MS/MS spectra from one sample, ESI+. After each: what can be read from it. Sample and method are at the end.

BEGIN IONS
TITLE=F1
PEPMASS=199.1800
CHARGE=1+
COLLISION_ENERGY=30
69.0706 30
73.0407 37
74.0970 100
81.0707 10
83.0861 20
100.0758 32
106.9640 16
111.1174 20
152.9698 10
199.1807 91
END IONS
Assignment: C11H23N2O+; most likely C11H22N2O as [M+H]+. No structure assigned. tR 846 s.
Possible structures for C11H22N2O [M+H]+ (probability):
  3-cyclohexyl-1,1-diethylurea, CCN(CC)C(=O)NC1CCCCC1, p=0.10
  something else, p=0.90
Peak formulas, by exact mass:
  69.0706: C5H9+
  73.0407: C2H5N2O+
  74.0970: C4H12N+
  81.0707: C6H9+
  83.0861: C6H11+
  100.0758: C5H10NO+
  111.1174: C8H15+
  199.1807: C11H23N2O+ precursor

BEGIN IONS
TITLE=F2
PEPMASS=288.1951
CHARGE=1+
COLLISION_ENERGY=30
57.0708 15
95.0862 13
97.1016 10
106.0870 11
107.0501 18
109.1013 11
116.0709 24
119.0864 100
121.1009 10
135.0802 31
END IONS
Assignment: Ion formula C18H26NO2+; adduct and structure open. tR 850 s.
Peak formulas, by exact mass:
  57.0708: C4H9+
  95.0862: C7H11+
  97.1016: C7H13+
  107.0501: C7H7O+
  109.1013: C8H13+
  119.0864: C9H11+
  121.1009: C9H13+
  135.0802: C9H11O+

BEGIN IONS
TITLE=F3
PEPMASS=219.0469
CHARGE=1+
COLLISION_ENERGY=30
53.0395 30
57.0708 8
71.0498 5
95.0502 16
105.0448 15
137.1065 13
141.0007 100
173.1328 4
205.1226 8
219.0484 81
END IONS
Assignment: C12H10O2S, seen as [M+H]+; assigned to Diphenylsulfone, O=S(=O)(c1ccccc1)c1ccccc1. tR 856 s.
Possible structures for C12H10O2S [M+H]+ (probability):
  Diphenylsulfone, O=S(=O)(c1ccccc1)c1ccccc1, p=0.91
  something else, p=0.09
Peak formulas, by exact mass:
  53.0395: C4H5+
  71.0498: C4H7O+
  95.0502: C6H7O+
  141.0007: C6H5O2S+ from *S(=O)(=O)c1ccccc1
  219.0484: C12H11O2S+ precursor

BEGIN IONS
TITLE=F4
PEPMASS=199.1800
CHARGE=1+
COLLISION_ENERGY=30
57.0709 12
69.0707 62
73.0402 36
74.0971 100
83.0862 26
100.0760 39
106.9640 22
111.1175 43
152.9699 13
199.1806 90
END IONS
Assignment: C11H23N2O+; most likely C11H22N2O as [M+H]+. No structure assigned. tR 857 s.
Possible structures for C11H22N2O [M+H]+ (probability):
  3-cyclohexyl-1,1-diethylurea, CCN(CC)C(=O)NC1CCCCC1, p=0.16
  something else, p=0.84
Peak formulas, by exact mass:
  57.0709: C4H9+
  69.0707: C5H9+
  73.0402: C2H5N2O+
  74.0971: C4H12N+
  83.0862: C6H11+
  100.0760: C5H10NO+
  111.1175: C8H15+
  199.1806: C11H23N2O+ precursor

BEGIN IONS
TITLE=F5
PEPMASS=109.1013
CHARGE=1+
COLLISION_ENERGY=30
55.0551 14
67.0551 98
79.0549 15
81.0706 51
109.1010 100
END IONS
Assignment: Ion formula C8H13+; adduct and structure open. tR 857 s.
Peak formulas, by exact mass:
  55.0551: C4H7+
  67.0551: C5H7+
  79.0549: C6H7+
  81.0706: C6H9+
  109.1010: C8H13+ precursor

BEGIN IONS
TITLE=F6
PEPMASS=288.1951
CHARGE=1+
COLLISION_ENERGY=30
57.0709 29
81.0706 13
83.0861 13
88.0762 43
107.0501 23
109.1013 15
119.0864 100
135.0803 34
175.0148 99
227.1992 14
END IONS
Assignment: Ion formula C18H26NO2+; adduct and structure open. tR 864 s.
Peak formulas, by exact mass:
  57.0709: C4H9+
  81.0706: C6H9+
  83.0861: C6H11+
  107.0501: C7H7O+
  109.1013: C8H13+
  119.0864: C9H11+
  135.0803: C9H11O+

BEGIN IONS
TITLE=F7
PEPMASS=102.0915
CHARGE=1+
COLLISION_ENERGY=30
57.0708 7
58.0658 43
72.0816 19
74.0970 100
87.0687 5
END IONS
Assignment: Ion formula C5H12NO+; adduct and structure open. tR 864 s.
Peak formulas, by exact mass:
  57.0708: C4H9+
  58.0658: C3H8N+
  72.0816: C4H10N+
  74.0970: C4H12N+

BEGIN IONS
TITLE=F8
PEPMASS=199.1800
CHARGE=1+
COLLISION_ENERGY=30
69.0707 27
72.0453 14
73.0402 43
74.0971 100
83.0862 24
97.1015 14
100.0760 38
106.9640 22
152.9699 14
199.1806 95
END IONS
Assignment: C11H23N2O+; most likely C11H22N2O as [M+H]+. No structure assigned. tR 868 s.
Possible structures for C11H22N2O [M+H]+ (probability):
  3-cyclohexyl-1,1-diethylurea, CCN(CC)C(=O)NC1CCCCC1, p=0.10
  something else, p=0.90
Peak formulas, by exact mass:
  69.0707: C5H9+
  72.0453: C3H6NO+
  73.0402: C2H5N2O+
  74.0971: C4H12N+
  83.0862: C6H11+
  97.1015: C7H13+
  100.0760: C5H10NO+
  199.1806: C11H23N2O+ precursor

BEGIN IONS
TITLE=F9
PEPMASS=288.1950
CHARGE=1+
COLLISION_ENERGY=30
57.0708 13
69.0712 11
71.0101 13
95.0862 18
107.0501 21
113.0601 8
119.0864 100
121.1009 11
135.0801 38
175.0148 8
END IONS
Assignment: C18H26NO2+; most likely C18H22O2 as [M+NH4]+. No structure assigned. tR 875 s.
Possible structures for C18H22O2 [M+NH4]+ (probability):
  Dicumyl peroxide, CC(C)(OOC(C)(C)c1ccccc1)c1ccccc1, p=0.16
  something else, p=0.84
Peak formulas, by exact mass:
  57.0708: C4H9+
  95.0862: C7H11+
  107.0501: C7H7O+
  113.0601: C6H9O2+
  119.0864: C9H11+
  121.1009: C9H13+
  135.0801: C9H11O+

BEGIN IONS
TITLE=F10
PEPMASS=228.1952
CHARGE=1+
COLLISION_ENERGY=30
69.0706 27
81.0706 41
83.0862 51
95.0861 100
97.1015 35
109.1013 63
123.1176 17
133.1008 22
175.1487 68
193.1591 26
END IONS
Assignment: Ion formula C13H26NO2+; adduct and structure open. Likely class: Fatty Acyls. tR 876 s.
Peak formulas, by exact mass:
  69.0706: C5H9+
  81.0706: C6H9+
  83.0862: C6H11+
  95.0861: C7H11+
  97.1015: C7H13+
  109.1013: C8H13+
  123.1176: C9H15+
  133.1008: C10H13+
  175.1487: C13H19+
  193.1591: C13H21O+

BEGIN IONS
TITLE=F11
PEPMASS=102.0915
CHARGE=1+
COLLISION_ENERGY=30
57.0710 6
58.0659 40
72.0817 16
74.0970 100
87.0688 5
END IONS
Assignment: Ion formula C5H12NO+; adduct and structure open. tR 876 s.
Peak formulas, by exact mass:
  57.0710: C4H9+
  58.0659: C3H8N+
  72.0817: C4H10N+
  74.0970: C4H12N+

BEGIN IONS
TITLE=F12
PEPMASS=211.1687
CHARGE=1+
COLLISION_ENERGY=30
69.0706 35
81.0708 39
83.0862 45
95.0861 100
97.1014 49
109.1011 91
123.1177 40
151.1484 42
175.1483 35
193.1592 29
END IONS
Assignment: Ion formula C13H23O2+; adduct and structure open. tR 877 s.
Peak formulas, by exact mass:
  69.0706: C5H9+
  81.0708: C6H9+
  83.0862: C6H11+
  95.0861: C7H11+
  97.1014: C7H13+
  109.1011: C8H13+
  123.1177: C9H15+
  151.1484: C11H19+
  175.1483: C13H19+
  193.1592: C13H21O+

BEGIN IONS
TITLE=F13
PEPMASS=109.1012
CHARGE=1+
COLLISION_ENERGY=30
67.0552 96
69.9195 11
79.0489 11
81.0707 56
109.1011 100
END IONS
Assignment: Ion formula C8H13+; adduct and structure open. tR 879 s.
Peak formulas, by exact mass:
  67.0552: C5H7+
  81.0707: C6H9+
  109.1011: C8H13+ precursor

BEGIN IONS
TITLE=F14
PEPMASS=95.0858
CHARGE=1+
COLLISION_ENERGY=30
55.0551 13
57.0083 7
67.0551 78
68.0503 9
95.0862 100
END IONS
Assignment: Ion formula C7H11+; adduct and structure open. tR 879 s.
Peak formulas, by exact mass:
  55.0551: C4H7+
  67.0551: C5H7+
  95.0862: C7H11+ precursor

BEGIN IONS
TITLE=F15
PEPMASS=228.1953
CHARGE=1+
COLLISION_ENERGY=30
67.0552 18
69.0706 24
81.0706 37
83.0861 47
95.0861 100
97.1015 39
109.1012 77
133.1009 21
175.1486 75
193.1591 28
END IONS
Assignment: Ion formula C13H26NO2+; adduct and structure open. Likely class: Fatty Acyls. tR 886 s.
Peak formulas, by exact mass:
  67.0552: C5H7+
  69.0706: C5H9+
  81.0706: C6H9+
  83.0861: C6H11+
  95.0861: C7H11+
  97.1015: C7H13+
  109.1012: C8H13+
  133.1009: C10H13+
  175.1486: C13H19+
  193.1591: C13H21O+

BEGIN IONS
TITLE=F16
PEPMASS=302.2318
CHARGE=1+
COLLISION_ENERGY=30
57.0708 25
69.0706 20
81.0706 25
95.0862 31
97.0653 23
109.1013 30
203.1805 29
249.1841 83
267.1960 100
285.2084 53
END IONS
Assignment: C16H32NO4+; most likely C16H28O4 as [M+NH4]+. No structure assigned. tR 888 s.
Peak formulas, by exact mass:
  57.0708: C4H9+
  69.0706: C5H9+
  81.0706: C6H9+
  95.0862: C7H11+
  97.0653: C6H9O+
  109.1013: C8H13+
  203.1805: C15H23+
  267.1960: C16H27O3+

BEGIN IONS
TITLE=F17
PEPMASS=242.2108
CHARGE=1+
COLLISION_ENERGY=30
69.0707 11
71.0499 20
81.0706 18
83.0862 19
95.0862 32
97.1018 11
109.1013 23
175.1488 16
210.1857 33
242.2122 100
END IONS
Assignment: Ion formula C14H28NO2+; adduct and structure open. tR 888 s.
Peak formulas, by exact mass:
  69.0707: C5H9+
  71.0499: C4H7O+
  81.0706: C6H9+
  83.0862: C6H11+
  95.0862: C7H11+
  97.1018: C7H13+
  109.1013: C8H13+
  175.1488: C13H19+
  210.1857: C13H24NO+
  242.2122: C14H28NO2+ precursor

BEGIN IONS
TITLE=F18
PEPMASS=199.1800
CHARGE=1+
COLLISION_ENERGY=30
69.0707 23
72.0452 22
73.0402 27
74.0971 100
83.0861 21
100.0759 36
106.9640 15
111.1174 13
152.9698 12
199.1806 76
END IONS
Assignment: C11H23N2O+; most likely C11H22N2O as [M+H]+. No structure assigned. tR 889 s.
Possible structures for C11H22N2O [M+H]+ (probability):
  3-cyclohexyl-1,1-diethylurea, CCN(CC)C(=O)NC1CCCCC1, p=0.10
  something else, p=0.90
Peak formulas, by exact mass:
  69.0707: C5H9+
  72.0452: C3H6NO+
  73.0402: C2H5N2O+
  74.0971: C4H12N+
  83.0861: C6H11+
  100.0759: C5H10NO+
  111.1174: C8H15+
  199.1806: C11H23N2O+ precursor

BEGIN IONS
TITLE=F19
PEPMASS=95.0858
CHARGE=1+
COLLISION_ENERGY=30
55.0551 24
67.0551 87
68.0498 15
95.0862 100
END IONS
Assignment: Ion formula C7H11+; adduct and structure open. tR 891 s.
Peak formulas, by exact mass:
  55.0551: C4H7+
  67.0551: C5H7+
  95.0862: C7H11+ precursor

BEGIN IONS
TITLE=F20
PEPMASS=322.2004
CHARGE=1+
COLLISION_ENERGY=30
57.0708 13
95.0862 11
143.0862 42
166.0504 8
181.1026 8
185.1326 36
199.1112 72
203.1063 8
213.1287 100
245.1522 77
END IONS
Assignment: C18H28NO4+; most likely C18H24O4 as [M+NH4]+. No structure assigned. tR 893 s.
Possible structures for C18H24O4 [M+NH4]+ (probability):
  CCC1(CC)c2ccccc2CC(C(=O)OC)C1C(=O)OC, p=0.08
  COC(=O)C1Cc2ccccc2C(C)(C(C)C)C1C(=O)OC, p=0.05
  something else, p=0.87
Peak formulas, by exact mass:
  57.0708: C4H9+
  95.0862: C7H11+
  143.0862: C11H11+
  166.0504: C8H8NO3+
  185.1326: C14H17+
  203.1063: C13H15O2+
  213.1287: C15H17O+

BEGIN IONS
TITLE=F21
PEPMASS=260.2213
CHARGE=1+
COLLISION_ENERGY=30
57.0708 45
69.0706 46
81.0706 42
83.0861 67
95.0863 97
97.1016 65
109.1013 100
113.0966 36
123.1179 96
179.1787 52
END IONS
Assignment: C14H30NO3+; most likely C14H26O3 as [M+NH4]+. No structure assigned. tR 894 s.
Peak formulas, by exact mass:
  57.0708: C4H9+
  69.0706: C5H9+
  81.0706: C6H9+
  83.0861: C6H11+
  95.0863: C7H11+
  97.1016: C7H13+
  109.1013: C8H13+
  113.0966: C7H13O+
  123.1179: C9H15+

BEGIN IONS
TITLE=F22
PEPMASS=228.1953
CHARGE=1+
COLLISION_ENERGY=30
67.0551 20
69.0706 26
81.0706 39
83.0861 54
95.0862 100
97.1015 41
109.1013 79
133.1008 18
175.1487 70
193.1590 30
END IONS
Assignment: Ion formula C13H26NO2+; adduct and structure open. tR 897 s.
Peak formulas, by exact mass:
  67.0551: C5H7+
  69.0706: C5H9+
  81.0706: C6H9+
  83.0861: C6H11+
  95.0862: C7H11+
  97.1015: C7H13+
  109.1013: C8H13+
  133.1008: C10H13+
  175.1487: C13H19+
  193.1590: C13H21O+

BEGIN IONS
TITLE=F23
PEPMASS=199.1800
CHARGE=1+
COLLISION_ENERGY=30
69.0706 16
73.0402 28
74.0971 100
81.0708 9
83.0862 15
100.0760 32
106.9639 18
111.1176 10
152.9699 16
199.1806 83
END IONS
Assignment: C11H23N2O+; most likely C11H22N2O as [M+H]+. No structure assigned. tR 899 s.
Possible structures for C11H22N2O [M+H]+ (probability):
  3-cyclohexyl-1,1-diethylurea, CCN(CC)C(=O)NC1CCCCC1, p=0.10
  something else, p=0.90
Peak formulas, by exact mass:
  69.0706: C5H9+
  73.0402: C2H5N2O+
  74.0971: C4H12N+
  81.0708: C6H9+
  83.0862: C6H11+
  100.0760: C5H10NO+
  111.1176: C8H15+
  199.1806: C11H23N2O+ precursor

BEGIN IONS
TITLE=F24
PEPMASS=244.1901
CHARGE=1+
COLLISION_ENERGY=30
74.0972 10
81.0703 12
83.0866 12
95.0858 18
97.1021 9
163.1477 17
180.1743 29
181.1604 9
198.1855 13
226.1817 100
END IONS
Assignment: C13H26NO3+; most likely C13H25NO3 as [M+H]+. No structure assigned. tR 899 s.
Possible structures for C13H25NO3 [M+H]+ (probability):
  13-amino-13-oxotridecanoic acid, NC(=O)CCCCCCCCCCCC(=O)O (in silico), p=0.21
  something else, p=0.79
Peak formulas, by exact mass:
  74.0972: C4H12N+
  81.0703: C6H9+
  83.0866: C6H11+
  95.0858: C7H11+
  97.1021: C7H13+
  163.1477: C12H19+
  180.1743: C12H22N+
  198.1855: C12H24NO+
  226.1817: C13H24NO2+

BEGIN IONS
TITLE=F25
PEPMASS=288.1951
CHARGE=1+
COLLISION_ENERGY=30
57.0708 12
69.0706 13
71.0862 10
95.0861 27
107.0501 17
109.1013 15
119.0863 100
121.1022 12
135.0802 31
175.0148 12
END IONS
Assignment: C18H26NO2+; most likely C18H22O2 as [M+NH4]+. No structure assigned. tR 901 s.
Possible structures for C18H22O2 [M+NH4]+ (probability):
  Dicumyl peroxide, CC(C)(OOC(C)(C)c1ccccc1)c1ccccc1, p=0.16
  something else, p=0.84
Peak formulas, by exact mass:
  57.0708: C4H9+
  69.0706: C5H9+
  71.0862: C5H11+
  95.0861: C7H11+
  107.0501: C7H7O+
  109.1013: C8H13+
  119.0863: C9H11+
  121.1022: C9H13+
  135.0802: C9H11O+

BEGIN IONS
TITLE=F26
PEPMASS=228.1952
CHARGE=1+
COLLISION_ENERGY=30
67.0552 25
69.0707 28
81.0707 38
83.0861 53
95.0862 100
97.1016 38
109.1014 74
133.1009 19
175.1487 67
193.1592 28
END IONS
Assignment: Ion formula C13H26NO2+; adduct and structure open. tR 907 s.
Peak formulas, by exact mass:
  67.0552: C5H7+
  69.0707: C5H9+
  81.0707: C6H9+
  83.0861: C6H11+
  95.0862: C7H11+
  97.1016: C7H13+
  109.1014: C8H13+
  133.1009: C10H13+
  175.1487: C13H19+
  193.1592: C13H21O+

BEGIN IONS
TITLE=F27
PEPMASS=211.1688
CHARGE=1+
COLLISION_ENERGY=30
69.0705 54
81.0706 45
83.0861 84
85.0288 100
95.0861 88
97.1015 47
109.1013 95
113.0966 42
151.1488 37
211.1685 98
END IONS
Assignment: Ion formula C13H23O2+; adduct and structure open. tR 908 s.
Peak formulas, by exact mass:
  69.0705: C5H9+
  81.0706: C6H9+
  83.0861: C6H11+
  85.0288: C4H5O2+
  95.0861: C7H11+
  97.1015: C7H13+
  109.1013: C8H13+
  113.0966: C7H13O+
  151.1488: C11H19+
  211.1685: C13H23O2+ precursor

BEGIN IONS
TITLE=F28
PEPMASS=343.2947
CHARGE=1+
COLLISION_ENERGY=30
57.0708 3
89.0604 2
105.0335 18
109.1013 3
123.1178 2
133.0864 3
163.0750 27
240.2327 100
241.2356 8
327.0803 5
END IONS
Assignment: Ion formula C19H39N2O3+; adduct and structure open. tR 908 s.
Peak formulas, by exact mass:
  105.0335: C7H5O+
  163.0750: C10H11O2+
  240.2327: C15H30NO+

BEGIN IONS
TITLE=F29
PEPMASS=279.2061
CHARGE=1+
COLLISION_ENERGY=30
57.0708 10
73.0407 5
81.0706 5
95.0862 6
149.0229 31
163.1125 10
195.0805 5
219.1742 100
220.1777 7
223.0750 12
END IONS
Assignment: C16H27N2O2+; most likely C16H26N2O2 as [M+H]+. No structure assigned. Likely class: Benzene and substituted derivatives. tR 910 s.
Possible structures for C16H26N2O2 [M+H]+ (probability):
  (3,5-ditert-butyl-4-hydroxyphenyl)methylurea, CC(C)(C)c1cc(CNC(N)=O)cc(C(C)(C)C)c1O, p=0.26
  CN(Cc1cc(C(C)(C)C)c(O)c(C(C)(C)C)c1)N=O (in silico), p=0.12
  something else, p=0.62
Peak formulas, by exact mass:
  57.0708: C4H9+
  73.0407: C2H5N2O+
  81.0706: C6H9+
  95.0862: C7H11+
  163.1125: C11H15O+
  219.1742: C15H23O+

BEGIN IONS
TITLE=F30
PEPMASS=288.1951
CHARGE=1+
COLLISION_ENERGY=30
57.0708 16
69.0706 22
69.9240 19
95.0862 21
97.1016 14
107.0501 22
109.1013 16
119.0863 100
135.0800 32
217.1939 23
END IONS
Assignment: C18H26NO2+; most likely C18H22O2 as [M+NH4]+. No structure assigned. tR 912 s.
Possible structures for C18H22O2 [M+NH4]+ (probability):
  Dicumyl peroxide, CC(C)(OOC(C)(C)c1ccccc1)c1ccccc1, p=0.15
  something else, p=0.85
Peak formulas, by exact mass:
  57.0708: C4H9+
  69.0706: C5H9+
  95.0862: C7H11+
  97.1016: C7H13+
  107.0501: C7H7O+
  109.1013: C8H13+
  119.0863: C9H11+
  135.0800: C9H11O+

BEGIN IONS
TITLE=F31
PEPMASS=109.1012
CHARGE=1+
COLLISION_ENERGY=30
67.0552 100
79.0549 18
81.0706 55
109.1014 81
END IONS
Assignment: Ion formula C8H13+; adduct and structure open. tR 913 s.
Peak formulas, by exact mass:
  67.0552: C5H7+
  79.0549: C6H7+
  81.0706: C6H9+
  109.1014: C8H13+ precursor

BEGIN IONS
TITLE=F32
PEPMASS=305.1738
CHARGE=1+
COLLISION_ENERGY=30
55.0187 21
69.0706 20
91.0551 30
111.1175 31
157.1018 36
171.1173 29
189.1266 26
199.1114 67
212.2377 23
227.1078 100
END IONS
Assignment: C18H25O4+; most likely C18H24O4 as [M+H]+. No structure assigned. tR 914 s.
Peak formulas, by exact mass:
  55.0187: C3H3O+
  69.0706: C5H9+
  91.0551: C7H7+
  111.1175: C8H15+
  157.1018: C12H13+
  171.1173: C13H15+
  199.1114: C14H15O+
  227.1078: C15H15O2+

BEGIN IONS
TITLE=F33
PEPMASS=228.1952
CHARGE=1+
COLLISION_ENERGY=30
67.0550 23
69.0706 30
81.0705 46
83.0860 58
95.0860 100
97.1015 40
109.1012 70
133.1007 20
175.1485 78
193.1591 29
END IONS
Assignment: Ion formula C13H26NO2+; adduct and structure open. tR 918 s.
Peak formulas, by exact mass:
  67.0550: C5H7+
  69.0706: C5H9+
  81.0705: C6H9+
  83.0860: C6H11+
  95.0860: C7H11+
  97.1015: C7H13+
  109.1012: C8H13+
  133.1007: C10H13+
  175.1485: C13H19+
  193.1591: C13H21O+

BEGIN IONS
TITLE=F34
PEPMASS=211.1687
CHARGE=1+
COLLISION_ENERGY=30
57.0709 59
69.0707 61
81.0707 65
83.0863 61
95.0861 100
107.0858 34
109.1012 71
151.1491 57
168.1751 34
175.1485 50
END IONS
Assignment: Ion formula C13H23O2+; adduct and structure open. tR 919 s.
Peak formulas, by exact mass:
  57.0709: C4H9+
  69.0707: C5H9+
  81.0707: C6H9+
  83.0863: C6H11+
  95.0861: C7H11+
  107.0858: C8H11+
  109.1012: C8H13+
  151.1491: C11H19+
  175.1485: C13H19+

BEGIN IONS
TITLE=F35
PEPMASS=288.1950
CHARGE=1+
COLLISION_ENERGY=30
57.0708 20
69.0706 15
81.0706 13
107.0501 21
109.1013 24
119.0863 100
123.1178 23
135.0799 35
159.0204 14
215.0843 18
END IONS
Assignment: C18H26NO2+; most likely C18H22O2 as [M+NH4]+. No structure assigned. tR 925 s.
Possible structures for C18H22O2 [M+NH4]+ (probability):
  Dicumyl peroxide, CC(C)(OOC(C)(C)c1ccccc1)c1ccccc1, p=0.15
  something else, p=0.85
Peak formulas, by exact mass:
  57.0708: C4H9+
  69.0706: C5H9+
  81.0706: C6H9+
  107.0501: C7H7O+
  109.1013: C8H13+
  119.0863: C9H11+
  123.1178: C9H15+

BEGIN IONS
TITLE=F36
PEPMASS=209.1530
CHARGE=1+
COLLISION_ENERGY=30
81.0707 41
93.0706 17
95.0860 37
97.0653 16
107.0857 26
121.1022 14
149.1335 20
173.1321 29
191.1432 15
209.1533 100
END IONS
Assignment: Ion formula C13H21O2+; adduct and structure open. tR 926 s.
Peak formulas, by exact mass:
  81.0707: C6H9+
  93.0706: C7H9+
  95.0860: C7H11+
  97.0653: C6H9O+
  107.0857: C8H11+
  121.1022: C9H13+
  149.1335: C11H17+
  173.1321: C13H17+
  191.1432: C13H19O+
  209.1533: C13H21O2+ precursor

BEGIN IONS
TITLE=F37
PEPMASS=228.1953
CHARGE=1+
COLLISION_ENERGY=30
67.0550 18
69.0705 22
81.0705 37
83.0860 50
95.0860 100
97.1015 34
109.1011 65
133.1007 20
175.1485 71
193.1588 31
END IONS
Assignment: Ion formula C13H26NO2+; adduct and structure open. tR 929 s.
Peak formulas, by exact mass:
  67.0550: C5H7+
  69.0705: C5H9+
  81.0705: C6H9+
  83.0860: C6H11+
  95.0860: C7H11+
  97.1015: C7H13+
  109.1011: C8H13+
  133.1007: C10H13+
  175.1485: C13H19+
  193.1588: C13H21O+

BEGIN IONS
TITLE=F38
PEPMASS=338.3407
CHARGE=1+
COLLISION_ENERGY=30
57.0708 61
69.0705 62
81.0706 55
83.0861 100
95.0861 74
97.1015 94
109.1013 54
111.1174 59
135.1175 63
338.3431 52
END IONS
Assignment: Lipid FA 22:1 amide (C22H43NO, [M+H]+), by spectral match. tR 930 s.
Peak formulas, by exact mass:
  57.0708: C4H9+
  69.0705: C5H9+
  81.0706: C6H9+
  83.0861: C6H11+
  95.0861: C7H11+
  97.1015: C7H13+
  109.1013: C8H13+
  111.1174: C8H15+
  135.1175: C10H15+
  338.3431: C22H44NO+ precursor

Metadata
Source: Homo sapiens
Acquired on: Agilent 6545 QTOF
Material: breast cancer cells
Extract: 80% methanol
Genotype: KDM2B knockdown (shKDM2B)
Strain: MDA-MB-231
Sample: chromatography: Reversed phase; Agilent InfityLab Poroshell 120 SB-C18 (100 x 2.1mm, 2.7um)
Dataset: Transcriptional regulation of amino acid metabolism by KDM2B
